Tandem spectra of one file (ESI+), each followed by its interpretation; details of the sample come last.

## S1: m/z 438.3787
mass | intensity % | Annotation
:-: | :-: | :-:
89.0601 | 8.9 | 
133.0861 | 13.6 | 
151.0958 | 4.7 | C6H15O4+
177.1060 | 5.7 | 
239.1500 | 39.1 | C10H23O6+ loss of C13H29N
271.2618 | 5.4 | 
421.3525 | 100.0 | C23H49O6+ loss of NH3
422.3572 | 33.0 | 
423.3682 | 4.8 | 
438.3776 | 15.5 | precursor
ID: Ion C23H52NO6+, likely [M+NH4]+ of C23H48O6; structure open. Likely class: Organooxygen compounds. (p = 0.92). RT = 7.1 min.
Candidates for C23H48O6 [M+NH4]+, with the chance of each: 37% 2-[2-[2-[2-(2-tridecoxyethoxy)ethoxy]ethoxy]ethoxy]ethanol, CCCCCCCCCCCCCOCCOCCOCCOCCOCCO | 3% CCCCCCCCCCC(C)COCCOCCOCCOCCOCCO (in silico) | 60% something else

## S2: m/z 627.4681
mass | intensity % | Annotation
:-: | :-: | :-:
89.0593 | 16.8 | C4H9O2+
133.0872 | 39.7 | 
177.1122 | 40.8 | C8H17O4+
221.1371 | 9.7 | C10H21O5+
257.2459 | 27.2 | C16H33O2+
283.1776 | 11.1 | 
301.2744 | 18.4 | C18H37O3+
327.2021 | 14.3 | C14H31O8+
459.2740 | 15.4 | 
627.4683 | 100.0 | precursor
ID: Ion C32H67O11+, likely [M+H]+ of C32H66O11; structure open. Likely class: Organooxygen compounds. (p = 0.95). RT = 6.7 min.
Candidates for C32H66O11 [M+H]+, with the chance of each: 46% CCCCCCCCCCCCOCCOCCOCCOCCOCCOCCOCCOCCOCCOCCO | 54% something else

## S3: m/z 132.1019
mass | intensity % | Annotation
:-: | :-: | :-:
86.0950 | 31.8 | C5H12N+ loss of CH2O2
113.9633 | 22.9 | 
132.1031 | 100.0 | precursor
ID: Ion C6H14NO2+, likely [M+H]+ of C6H13NO2; structure open. Likely class: Carboxylic acids and derivatives. (p = 0.99). RT = 5.7 min.
Candidates for C6H13NO2 [M+H]+, with the chance of each: 25% Leucine, CC(C)CC(N)C(=O)O | 11% Isoleucine, CCC(C)C(N)C(=O)O | 64% something else

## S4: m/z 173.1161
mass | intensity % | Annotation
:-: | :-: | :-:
109.1019 | 47.1 | C8H13+ loss of CH2O2 + H2O
111.0725 | 4.2 | 
119.0853 | 2.9 | C9H11+ loss of 3 H2O
149.9562 | 4.6 | 
155.1046 | 10.4 | 
173.1172 | 100.0 | precursor
ID: Ion C9H17O3+, likely [M+H]+ of C9H16O3; structure open. (p = 0.90). RT = 4.2 min

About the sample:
Source: Homo sapiens
MS platform: maXis
Preparation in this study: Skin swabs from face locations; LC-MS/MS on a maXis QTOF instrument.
Time: end of washout, week 4
Material: facial skin swab
Treatment: no cleanser (washout, water only)
Title: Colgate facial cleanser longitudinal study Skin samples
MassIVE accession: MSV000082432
